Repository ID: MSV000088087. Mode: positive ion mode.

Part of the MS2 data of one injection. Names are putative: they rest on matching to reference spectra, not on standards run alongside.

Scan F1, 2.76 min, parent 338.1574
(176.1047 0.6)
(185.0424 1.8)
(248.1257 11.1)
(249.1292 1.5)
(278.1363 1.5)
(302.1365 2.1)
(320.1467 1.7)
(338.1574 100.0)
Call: Likely formula C15H25NO6 ([M+Na]+, ion C15H25NNaO6+). Estimated probability 0.98.
Peak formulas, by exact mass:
176.1047: C9H15NNaO+
185.0424: C6H10NaO5+
248.1257: C12H19NNaO3+ loss of C3H6O3
278.1363: C13H21NNaO4+ loss of C2H4O2
320.1467: C15H23NNaO5+ loss of H2O
338.1574: precursor

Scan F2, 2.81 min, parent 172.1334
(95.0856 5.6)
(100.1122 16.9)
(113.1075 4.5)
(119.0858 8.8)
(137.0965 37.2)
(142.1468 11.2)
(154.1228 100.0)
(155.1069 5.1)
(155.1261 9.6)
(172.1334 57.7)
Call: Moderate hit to gabapentin, NCC1(CC(=O)O)CCCCC1; C9H17NO2 as [M+H]+. The formula is firmer than the structure.
Peak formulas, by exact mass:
95.0856: C7H11+ loss of C2H7NO2
119.0858: C9H11+ loss of 2 H2O + NH3
137.0965: C9H13O+ loss of H2O + NH3
154.1228: C9H16NO+ loss of H2O
155.1069: C9H15O2+ loss of NH3
172.1334: precursor

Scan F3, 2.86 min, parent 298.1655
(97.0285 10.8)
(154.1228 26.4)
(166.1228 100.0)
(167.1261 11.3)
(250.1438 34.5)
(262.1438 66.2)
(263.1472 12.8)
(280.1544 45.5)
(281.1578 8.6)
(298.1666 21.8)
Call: Ion formula C15H24NO5+; adduct and structure open. Estimated probability 0.95.
Peak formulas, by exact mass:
97.0285: C5H5O2+
154.1228: C9H16NO+
166.1228: C10H16NO+
250.1438: C14H20NO3+ loss of CH4O2
262.1438: C15H20NO3+ loss of 2 H2O
280.1544: C15H22NO4+ loss of H2O
298.1666: precursor

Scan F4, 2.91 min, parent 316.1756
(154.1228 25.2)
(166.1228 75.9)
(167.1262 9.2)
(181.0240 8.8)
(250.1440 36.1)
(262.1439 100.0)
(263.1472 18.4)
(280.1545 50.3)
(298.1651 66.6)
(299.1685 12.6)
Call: Likely formula C15H25NO6 ([M+H]+, ion C15H26NO6+). Estimated probability 0.86.
Peak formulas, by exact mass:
154.1228: C9H16NO+
166.1228: C10H16NO+
250.1440: C14H20NO3+ loss of CH6O3
262.1439: C15H20NO3+ loss of 3 H2O
280.1545: C15H22NO4+ loss of 2 H2O
298.1651: C15H24NO5+ loss of H2O
Candidates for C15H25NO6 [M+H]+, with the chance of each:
O=C(CN1CC2(CCCCC2)CC1=O)C(O)C(O)C(O)CO (in silico), p=0.15
something else, p=0.85

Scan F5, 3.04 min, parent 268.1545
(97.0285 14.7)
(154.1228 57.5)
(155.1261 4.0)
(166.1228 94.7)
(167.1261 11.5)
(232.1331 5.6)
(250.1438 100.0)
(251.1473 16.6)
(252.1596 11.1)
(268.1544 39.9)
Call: Ion formula C14H22NO4+; adduct and structure open. Estimated probability 0.99.
Peak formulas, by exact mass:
97.0285: C5H5O2+
154.1228: C9H16NO+
166.1228: C10H16NO+
232.1331: C14H18NO2+ loss of 2 H2O
250.1438: C14H20NO3+ loss of H2O
268.1544: precursor

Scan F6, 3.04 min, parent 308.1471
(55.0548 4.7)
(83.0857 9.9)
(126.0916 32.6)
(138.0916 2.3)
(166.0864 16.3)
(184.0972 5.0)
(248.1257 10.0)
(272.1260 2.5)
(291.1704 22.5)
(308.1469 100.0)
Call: Likely formula C14H23NO5 ([M+Na]+, ion C14H23NNaO5+). This ion alone may not settle the call. Estimated probability 0.91.
Peak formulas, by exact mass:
55.0548: C4H7+
83.0857: C6H11+
126.0916: C7H12NO+
138.0916: C8H12NO+
166.0864: C9H12NO2+
184.0972: C9H14NO3+
248.1257: C12H19NNaO3+ loss of C2H4O2
308.1469: precursor

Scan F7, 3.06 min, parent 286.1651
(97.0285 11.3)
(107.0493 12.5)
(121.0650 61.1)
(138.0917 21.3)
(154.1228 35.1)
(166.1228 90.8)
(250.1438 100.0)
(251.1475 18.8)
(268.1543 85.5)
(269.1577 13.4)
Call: Ion formula C14H24NO5+; adduct and structure open. Estimated probability 1.00.
Peak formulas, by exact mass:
97.0285: C5H5O2+
107.0493: C7H7O+
121.0650: C8H9O+
138.0917: C8H12NO+
154.1228: C9H16NO+
166.1228: C10H16NO+
250.1438: C14H20NO3+ loss of 2 H2O
268.1543: C14H22NO4+ loss of H2O

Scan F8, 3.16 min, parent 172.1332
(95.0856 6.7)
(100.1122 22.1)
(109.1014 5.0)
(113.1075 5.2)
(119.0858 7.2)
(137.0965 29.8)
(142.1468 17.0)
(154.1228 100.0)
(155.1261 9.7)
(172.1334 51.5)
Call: Tentative: gabapentin (C9H17NO2, [M+H]+), NCC1(CC(=O)O)CCCCC1, or a close isomer.
Peak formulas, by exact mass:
95.0856: C7H11+ loss of C2H7NO2
109.1014: C8H13+ loss of CH5NO2
119.0858: C9H11+ loss of 2 H2O + NH3
137.0965: C9H13O+ loss of H2O + NH3
154.1228: C9H16NO+ loss of H2O
172.1334: precursor

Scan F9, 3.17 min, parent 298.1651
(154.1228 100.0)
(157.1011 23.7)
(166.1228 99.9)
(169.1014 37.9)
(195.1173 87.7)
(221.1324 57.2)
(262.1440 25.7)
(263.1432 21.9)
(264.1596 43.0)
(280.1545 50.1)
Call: Best ion formula, uncertain: C15H24NO5+. Estimated probability 0.73.
Peak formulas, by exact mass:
154.1228: C9H16NO+
157.1011: C12H13+
166.1228: C10H16NO+
169.1014: C13H13+
262.1440: C15H20NO3+ loss of 2 H2O
280.1545: C15H22NO4+ loss of H2O

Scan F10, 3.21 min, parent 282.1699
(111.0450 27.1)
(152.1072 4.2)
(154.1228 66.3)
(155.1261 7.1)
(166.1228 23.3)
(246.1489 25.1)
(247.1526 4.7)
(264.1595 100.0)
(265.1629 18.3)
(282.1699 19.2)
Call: Likely formula C15H23NO4 ([M+H]+, ion C15H24NO4+). Estimated probability 0.96.
Peak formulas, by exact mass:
111.0450: C6H7O2+
152.1072: C9H14NO+
154.1228: C9H16NO+
166.1228: C10H16NO+
246.1489: C15H20NO2+ loss of 2 H2O
264.1595: C15H22NO3+ loss of H2O
282.1699: precursor

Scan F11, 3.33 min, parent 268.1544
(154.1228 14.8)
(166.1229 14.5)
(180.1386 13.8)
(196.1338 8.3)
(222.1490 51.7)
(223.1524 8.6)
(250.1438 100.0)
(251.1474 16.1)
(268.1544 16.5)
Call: Likely formula C14H21NO4 ([M+H]+, ion C14H22NO4+). Likely class: Carboxylic acids and derivatives. Estimated probability 0.92.
Peak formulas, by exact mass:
154.1228: C9H16NO+
166.1229: C10H16NO+
180.1386: C11H18NO+ loss of C3H4O3
196.1338: C11H18NO2+ loss of C3H4O2
222.1490: C13H20NO2+ loss of CH2O2
250.1438: C14H20NO3+ loss of H2O
268.1544: precursor

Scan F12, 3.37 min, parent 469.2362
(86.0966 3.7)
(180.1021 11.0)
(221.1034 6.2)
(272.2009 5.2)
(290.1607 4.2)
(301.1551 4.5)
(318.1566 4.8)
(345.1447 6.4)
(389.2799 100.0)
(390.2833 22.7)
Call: No annotation.

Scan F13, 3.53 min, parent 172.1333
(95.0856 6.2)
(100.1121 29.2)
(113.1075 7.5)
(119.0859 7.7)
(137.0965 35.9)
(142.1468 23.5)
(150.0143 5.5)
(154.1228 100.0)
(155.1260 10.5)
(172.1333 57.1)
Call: Level 3: C9H17NO2 | [M+H]+ | gabapentin or isomer | C1(CN)(CC(=O)O)CCCCC1.
Peak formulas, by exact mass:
95.0856: C7H11+ loss of C2H7NO2
119.0859: C9H11+ loss of 2 H2O + NH3
137.0965: C9H13O+ loss of H2O + NH3
154.1228: C9H16NO+ loss of H2O
172.1333: precursor

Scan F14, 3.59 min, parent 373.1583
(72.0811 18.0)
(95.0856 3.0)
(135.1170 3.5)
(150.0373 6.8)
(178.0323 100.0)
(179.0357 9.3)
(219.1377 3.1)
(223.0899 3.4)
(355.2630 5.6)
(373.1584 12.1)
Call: C20H24N2O3S, [M+H]+: Desacetyldiltiazem or an isomer (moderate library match). O=C1C(O)C(c2ccc(OC)cc2)Sc2ccccc2N1CCN(C)C. Compound class: Organoheterocyclic compounds / Benzothiazepines.
Peak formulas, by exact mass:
150.0373: C8H8NS+
178.0323: C9H8NOS+
223.0899: C11H15N2OS+
373.1584: precursor

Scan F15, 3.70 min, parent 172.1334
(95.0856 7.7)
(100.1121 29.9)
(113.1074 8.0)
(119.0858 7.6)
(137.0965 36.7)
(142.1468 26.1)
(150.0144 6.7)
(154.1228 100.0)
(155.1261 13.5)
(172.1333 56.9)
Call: Formula C9H17NO2, ion [M+H]+. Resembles gabapentin (NCC1(CC(=O)O)CCCCC1) but not peak for peak; possibly an isomer.
Peak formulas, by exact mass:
95.0856: C7H11+ loss of C2H7NO2
119.0858: C9H11+ loss of 2 H2O + NH3
137.0965: C9H13O+ loss of H2O + NH3
154.1228: C9H16NO+ loss of H2O
172.1333: precursor

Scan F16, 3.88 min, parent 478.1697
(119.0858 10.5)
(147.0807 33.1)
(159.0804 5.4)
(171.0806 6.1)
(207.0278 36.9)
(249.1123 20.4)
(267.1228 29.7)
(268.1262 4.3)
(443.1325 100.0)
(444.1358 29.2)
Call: Likely formula C24H25FO6S ([M+NH4]+, ion C24H29FNO6S+). Likely class: Organooxygen compounds. Estimated probability 0.98.
Peak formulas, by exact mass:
119.0858: C9H11+
147.0807: C10H11O+
159.0804: C11H11O+
171.0806: C12H11O+
207.0278: C11H8FOS+
249.1123: C14H17O4+
267.1228: C14H19O5+
443.1325: C24H24FO5S+ loss of H2O + NH3
Candidates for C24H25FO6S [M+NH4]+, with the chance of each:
Cc1ccc(C2OC(CO)C(O)C(O)C2O)cc1Cc1ccc(-c2ccc(F)c(O)c2)s1 (in silico), p=0.05
Cc1ccc(C2OC(CO)C(O)C(O)C2O)cc1Cc1ccc(-c2ccc(O)c(F)c2)s1 (in silico), p=0.05
Cc1ccc(C2OC(CO)C(O)C(O)C2O)cc1Cc1ccc(-c2ccc(F)cc2O)s1 (in silico), p=0.04
Cc1ccc(C2OC(CO)C(O)C(O)C2O)cc1Cc1sc(-c2ccc(F)cc2)cc1O (in silico), p=0.03
something else, p=0.83

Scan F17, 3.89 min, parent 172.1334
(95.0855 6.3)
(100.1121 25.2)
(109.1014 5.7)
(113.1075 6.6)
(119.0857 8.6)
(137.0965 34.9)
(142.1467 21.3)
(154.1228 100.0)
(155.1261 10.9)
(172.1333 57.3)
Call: Level 3: C9H17NO2 | [M+H]+ | gabapentin or isomer | C1CCCCC1(CN)CC(=O)O.
Peak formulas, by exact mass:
95.0855: C7H11+ loss of C2H7NO2
109.1014: C8H13+ loss of CH5NO2
119.0857: C9H11+ loss of 2 H2O + NH3
137.0965: C9H13O+ loss of H2O + NH3
154.1228: C9H16NO+ loss of H2O
172.1333: precursor

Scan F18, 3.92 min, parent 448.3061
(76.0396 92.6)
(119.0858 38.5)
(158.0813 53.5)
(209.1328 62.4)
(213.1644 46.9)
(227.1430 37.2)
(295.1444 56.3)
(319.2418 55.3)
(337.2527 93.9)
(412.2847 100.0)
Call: Ion formula C26H42NO5+; adduct and structure open. Likely class: Steroids and steroid derivatives. Estimated probability 1.00.
Peak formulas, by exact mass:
76.0396: C2H6NO2+
119.0858: C9H11+
158.0813: C7H12NO3+
209.1328: C16H17+
213.1644: C16H21+
227.1430: C16H19O+
319.2418: C24H31+
337.2527: C24H33O+
412.2847: C26H38NO3+ loss of 2 H2O

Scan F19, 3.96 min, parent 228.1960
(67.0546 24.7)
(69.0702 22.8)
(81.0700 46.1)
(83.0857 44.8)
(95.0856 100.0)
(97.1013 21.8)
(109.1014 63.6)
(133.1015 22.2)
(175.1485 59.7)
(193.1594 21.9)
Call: Ion formula C13H26NO2+; adduct and structure open. Likely class: Fatty Acyls. Estimated probability 1.00.
Peak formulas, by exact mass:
67.0546: C5H7+
69.0702: C5H9+
81.0700: C6H9+
83.0857: C6H11+
95.0856: C7H11+
97.1013: C7H13+
109.1014: C8H13+
133.1015: C10H13+ loss of C3H13NO2
175.1485: C13H19+ loss of 2 H2O + NH3
193.1594: C13H21O+ loss of H2O + NH3

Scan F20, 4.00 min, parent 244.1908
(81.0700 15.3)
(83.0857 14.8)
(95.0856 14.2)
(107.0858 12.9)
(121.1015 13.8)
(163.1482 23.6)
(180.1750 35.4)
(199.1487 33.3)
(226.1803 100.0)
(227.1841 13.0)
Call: Likely formula C13H25NO3 ([M+H]+, ion C13H26NO3+). Estimated probability 0.94.
Peak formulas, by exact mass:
81.0700: C6H9+
83.0857: C6H11+
95.0856: C7H11+
107.0858: C8H11+
121.1015: C9H13+
163.1482: C12H19+ loss of CH7NO3
180.1750: C12H22N+ loss of CH2O2 + H2O
226.1803: C13H24NO2+ loss of H2O
Candidates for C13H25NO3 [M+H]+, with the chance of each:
13-amino-13-oxotridecanoic acid, NC(=O)CCCCCCCCCCCC(=O)O (in silico), p=0.21
something else, p=0.79

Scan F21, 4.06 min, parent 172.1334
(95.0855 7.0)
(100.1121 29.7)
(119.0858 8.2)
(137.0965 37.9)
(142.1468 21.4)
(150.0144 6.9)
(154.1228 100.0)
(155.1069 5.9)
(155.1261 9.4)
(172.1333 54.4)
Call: Tentative: gabapentin (C9H17NO2, [M+H]+), NCC1(CC(=O)O)CCCCC1, or a close isomer.
Peak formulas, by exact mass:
95.0855: C7H11+ loss of C2H7NO2
119.0858: C9H11+ loss of 2 H2O + NH3
137.0965: C9H13O+ loss of H2O + NH3
154.1228: C9H16NO+ loss of H2O
155.1069: C9H15O2+ loss of NH3
172.1333: precursor

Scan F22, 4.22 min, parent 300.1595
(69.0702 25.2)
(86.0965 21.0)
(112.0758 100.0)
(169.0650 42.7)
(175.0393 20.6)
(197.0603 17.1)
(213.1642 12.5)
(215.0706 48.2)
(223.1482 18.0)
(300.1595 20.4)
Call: Likely formula C18H21NO3 ([M+H]+, ion C18H22NO3+). Estimated probability 0.96.
Peak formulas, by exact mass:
69.0702: C5H9+
86.0965: C5H12N+
112.0758: C6H10NO+
169.0650: C12H9O+
175.0393: C10H7O3+
197.0603: C13H9O2+
213.1642: C16H21+ loss of C2HNO3
215.0706: C13H11O3+ loss of C5H11N
223.1482: C17H19+ loss of CH3NO3
300.1595: precursor
Candidates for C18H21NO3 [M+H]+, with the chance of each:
O=C(C=CC=CC=Cc1ccc(O)c(O)c1)N1CCCCC1, p=0.45
O=C(CC=CC=Cc1ccc2c(c1)OCO2)N1CCCCC1, p=0.09
something else, p=0.46

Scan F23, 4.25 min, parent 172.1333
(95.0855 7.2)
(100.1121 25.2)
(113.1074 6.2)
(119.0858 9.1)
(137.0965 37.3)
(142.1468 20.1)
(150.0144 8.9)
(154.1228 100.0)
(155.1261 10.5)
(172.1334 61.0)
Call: [M+H]+ of C9H17NO2. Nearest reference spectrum gabapentin, NCC1(CC(=O)O)CCCCC1; the fit is partial, so an isomer is as likely.
Peak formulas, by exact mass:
95.0855: C7H11+ loss of C2H7NO2
119.0858: C9H11+ loss of 2 H2O + NH3
137.0965: C9H13O+ loss of H2O + NH3
154.1228: C9H16NO+ loss of H2O
172.1334: precursor

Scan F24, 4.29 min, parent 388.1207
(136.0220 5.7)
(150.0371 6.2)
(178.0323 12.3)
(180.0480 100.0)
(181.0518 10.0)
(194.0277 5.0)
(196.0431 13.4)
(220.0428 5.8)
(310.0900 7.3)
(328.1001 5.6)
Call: Unassigned.

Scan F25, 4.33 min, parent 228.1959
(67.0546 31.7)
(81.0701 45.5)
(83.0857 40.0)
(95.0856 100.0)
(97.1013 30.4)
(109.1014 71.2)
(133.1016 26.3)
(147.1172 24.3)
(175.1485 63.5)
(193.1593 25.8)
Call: Ion formula C13H26NO2+; adduct and structure open. Estimated probability 1.00.
Peak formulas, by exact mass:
67.0546: C5H7+
81.0701: C6H9+
83.0857: C6H11+
95.0856: C7H11+
97.1013: C7H13+
109.1014: C8H13+
133.1016: C10H13+ loss of C3H13NO2
147.1172: C11H15+ loss of C2H11NO2
175.1485: C13H19+ loss of 2 H2O + NH3
193.1593: C13H21O+ loss of H2O + NH3

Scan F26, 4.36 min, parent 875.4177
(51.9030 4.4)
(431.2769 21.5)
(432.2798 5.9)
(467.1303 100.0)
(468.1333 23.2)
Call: Not annotated.

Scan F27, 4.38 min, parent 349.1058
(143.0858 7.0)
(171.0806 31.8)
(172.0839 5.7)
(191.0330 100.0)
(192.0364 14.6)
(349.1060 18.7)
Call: Unknown.

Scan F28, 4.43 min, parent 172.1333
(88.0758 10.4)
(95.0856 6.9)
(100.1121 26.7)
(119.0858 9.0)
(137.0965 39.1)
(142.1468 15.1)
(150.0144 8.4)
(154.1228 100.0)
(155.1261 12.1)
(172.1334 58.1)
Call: Level 3: C9H17NO2 | [M+H]+ | gabapentin or isomer | NCC1(CC(=O)O)CCCCC1. Class: Organic acids and derivatives / Carboxylic acids and derivatives.
Peak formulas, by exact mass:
95.0856: C7H11+ loss of C2H7NO2
119.0858: C9H11+ loss of 2 H2O + NH3
137.0965: C9H13O+ loss of H2O + NH3
154.1228: C9H16NO+ loss of H2O
172.1334: precursor

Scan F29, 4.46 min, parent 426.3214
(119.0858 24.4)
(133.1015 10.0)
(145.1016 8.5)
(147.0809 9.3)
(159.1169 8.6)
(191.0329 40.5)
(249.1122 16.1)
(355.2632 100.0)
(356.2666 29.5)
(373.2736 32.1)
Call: [M+NH4]+ of C24H40O5: cholic acid, CC(CCC(=O)O)C1CCC2C3C(O)CC4CC(O)CCC4(C)C3CC(O)C12C, or an isomer much like it. Estimated probability 0.95.
Peak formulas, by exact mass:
119.0858: C9H11+
133.1015: C10H13+
145.1016: C11H13+
147.0809: C10H11O+
159.1169: C12H15+
355.2632: C24H35O2+ loss of H9NO3
373.2736: C24H37O3+ loss of 2 H2O + NH3
Candidates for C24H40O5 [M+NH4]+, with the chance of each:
cholic acid, CC(CCC(=O)O)C1CCC2C3C(O)CC4CC(O)CCC4(C)C3CC(O)C12C, p=0.44
Muricholic acid, CC(CCC(=O)O)C1CCC2C3C(O)C(O)C4CC(O)CCC4(C)C3CCC12C, p=0.10
CC(CCC(=O)O)C1C(O)CC2C3C(O)CC4CCCCC4(C)C3CC(O)C21C, p=0.07
CC(CCC(=O)O)C1CC(O)C2C3CCC4CC(O)CCC4(C)C3C(O)CC12C, p=0.05
1,3,12-Trihydroxycholan-24-oic acid, CC(CCC(=O)O)C1CCC2C3CCC4CC(O)CC(O)C4(C)C3CC(O)C12C, p=0.04
something else, p=0.30

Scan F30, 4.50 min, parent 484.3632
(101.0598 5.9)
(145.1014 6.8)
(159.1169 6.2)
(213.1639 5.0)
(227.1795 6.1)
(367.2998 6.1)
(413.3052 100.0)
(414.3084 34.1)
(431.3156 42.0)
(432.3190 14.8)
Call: Likely formula C27H46O6 ([M+NH4]+, ion C27H50NO6+). Likely class: Steroids and steroid derivatives. Estimated probability 0.98.
Peak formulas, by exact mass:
101.0598: C5H9O2+
145.1014: C11H13+
159.1169: C12H15+
213.1639: C16H21+
227.1795: C17H23+
367.2998: C26H39O+
413.3052: C27H41O3+ loss of H9NO3
431.3156: C27H43O4+ loss of 2 H2O + NH3
Candidates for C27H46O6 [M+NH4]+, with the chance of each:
CC(CCC(O)C(C)C(=O)O)C1CCC2C3C(O)CC4CC(O)CCC4(C)C3CC(O)C12C, p=0.13
CC(CCCC(C)(O)C(=O)O)C1CCC2C3C(O)CC4CC(O)CCC4(C)C3CC(O)C12C, p=0.11
CC(CCC(O)C(C)C(=O)O)C1C(O)CC2C3C(O)CC4CC(O)CCC4(C)C3CCC21C, p=0.03
something else, p=0.73

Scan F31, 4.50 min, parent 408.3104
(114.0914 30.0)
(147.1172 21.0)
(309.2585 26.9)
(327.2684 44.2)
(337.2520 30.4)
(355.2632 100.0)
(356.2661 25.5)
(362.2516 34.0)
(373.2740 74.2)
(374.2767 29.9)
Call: Ion formula C24H42NO4+; adduct and structure open. Likely class: Steroids and steroid derivatives. Estimated probability 0.98.
Peak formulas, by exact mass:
147.1172: C11H15+
309.2585: C23H33+ loss of CH9NO4
327.2684: C23H35O+ loss of CH7NO3
337.2520: C24H33O+ loss of H9NO3
355.2632: C24H35O2+ loss of 2 H2O + NH3
373.2740: C24H37O3+ loss of H2O + NH3

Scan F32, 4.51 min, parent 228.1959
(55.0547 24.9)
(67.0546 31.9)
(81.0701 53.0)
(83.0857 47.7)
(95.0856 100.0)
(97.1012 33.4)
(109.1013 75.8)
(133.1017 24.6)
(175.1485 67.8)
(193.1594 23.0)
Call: Ion formula C13H26NO2+; adduct and structure open. Likely class: Fatty Acyls. Estimated probability 1.00.
Peak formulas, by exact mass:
55.0547: C4H7+
67.0546: C5H7+
81.0701: C6H9+
83.0857: C6H11+
95.0856: C7H11+
97.1012: C7H13+
109.1013: C8H13+
133.1017: C10H13+ loss of C3H13NO2
175.1485: C13H19+ loss of 2 H2O + NH3
193.1594: C13H21O+ loss of H2O + NH3

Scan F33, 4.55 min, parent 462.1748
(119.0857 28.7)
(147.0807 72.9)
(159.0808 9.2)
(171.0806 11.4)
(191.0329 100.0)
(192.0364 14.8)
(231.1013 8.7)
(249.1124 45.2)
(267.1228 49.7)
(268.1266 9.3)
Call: Ion formula C24H29FNO5S+; adduct and structure open. Estimated probability 1.00.
Peak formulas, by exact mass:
119.0857: C9H11+
147.0807: C10H11O+
159.0808: C11H11O+
171.0806: C12H11O+
191.0329: C11H8FS+
231.1013: C14H15O3+
249.1124: C14H17O4+
267.1228: C14H19O5+

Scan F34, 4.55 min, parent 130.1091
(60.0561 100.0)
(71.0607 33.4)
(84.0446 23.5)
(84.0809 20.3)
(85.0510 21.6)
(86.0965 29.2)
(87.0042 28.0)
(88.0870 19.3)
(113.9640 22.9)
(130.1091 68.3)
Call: Likely formula C4H11N5 ([M+H]+, ion C4H12N5+). Estimated probability 0.98.
Peak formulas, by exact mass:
71.0607: C3H7N2+ loss of CH5N3
88.0870: C3H10N3+ loss of CH2N2
130.1091: precursor

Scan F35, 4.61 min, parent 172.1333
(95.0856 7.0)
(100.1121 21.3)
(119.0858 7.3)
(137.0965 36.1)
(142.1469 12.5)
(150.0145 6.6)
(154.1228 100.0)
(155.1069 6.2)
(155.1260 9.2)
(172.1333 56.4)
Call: [M+H]+ of C9H17NO2. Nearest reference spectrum gabapentin, NCC1(CC(=O)O)CCCCC1; the fit is partial, so an isomer is as likely. Belongs to Organic acids and derivatives > Carboxylic acids and derivatives.
Peak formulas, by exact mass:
95.0856: C7H11+ loss of C2H7NO2
119.0858: C9H11+ loss of 2 H2O + NH3
137.0965: C9H13O+ loss of H2O + NH3
154.1228: C9H16NO+ loss of H2O
155.1069: C9H15O2+ loss of NH3
172.1333: precursor

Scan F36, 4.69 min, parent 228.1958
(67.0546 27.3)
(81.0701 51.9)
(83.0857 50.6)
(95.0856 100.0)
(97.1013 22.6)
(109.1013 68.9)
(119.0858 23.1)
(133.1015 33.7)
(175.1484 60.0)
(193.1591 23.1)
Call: Ion formula C13H26NO2+; adduct and structure open. Likely class: Fatty Acyls. Estimated probability 1.00.
Peak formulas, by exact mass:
67.0546: C5H7+
81.0701: C6H9+
83.0857: C6H11+
95.0856: C7H11+
97.1013: C7H13+
109.1013: C8H13+
119.0858: C9H11+
133.1015: C10H13+ loss of C3H13NO2
175.1484: C13H19+ loss of 2 H2O + NH3
193.1591: C13H21O+ loss of H2O + NH3

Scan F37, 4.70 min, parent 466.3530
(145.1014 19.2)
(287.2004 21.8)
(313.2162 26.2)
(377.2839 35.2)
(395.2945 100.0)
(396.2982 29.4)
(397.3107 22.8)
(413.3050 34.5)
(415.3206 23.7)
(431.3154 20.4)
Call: Likely formula C27H44O5 ([M+NH4]+, ion C27H48NO5+). Likely class: Steroids and steroid derivatives. Estimated probability 0.96.
Peak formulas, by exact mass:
145.1014: C11H13+
377.2839: C27H37O+ loss of H11NO4
395.2945: C27H39O2+ loss of H9NO3
413.3050: C27H41O3+ loss of 2 H2O + NH3
431.3154: C27H43O4+ loss of H2O + NH3
Candidates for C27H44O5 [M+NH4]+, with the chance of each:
3alpha,12alpha-Dihydroxy-7-oxo-5beta-cholestan-26-oic acid, CC(CCCC(C)C1CCC2C3C(=O)CC4CC(O)CCC4(C)C3CC(O)C12C)C(=O)O, p=0.15
CC1(C)CCC(C(C)(O)C2CCC3(O)C4=CCC5CC(O)C(O)CC5(C)C4CCC23C)O1, p=0.04
something else, p=0.81

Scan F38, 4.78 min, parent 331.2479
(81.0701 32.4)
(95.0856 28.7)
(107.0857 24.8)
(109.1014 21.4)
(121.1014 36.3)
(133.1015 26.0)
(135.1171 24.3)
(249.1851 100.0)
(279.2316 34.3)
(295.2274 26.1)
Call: Likely formula C18H34O5 ([M+H]+, ion C18H35O5+). Estimated probability 0.99.
Peak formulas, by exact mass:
81.0701: C6H9+
95.0856: C7H11+
107.0857: C8H11+
109.1014: C8H13+
121.1014: C9H13+
133.1015: C10H13+
135.1171: C10H15+
249.1851: C16H25O2+ loss of C2H10O3
295.2274: C18H31O3+ loss of 2 H2O
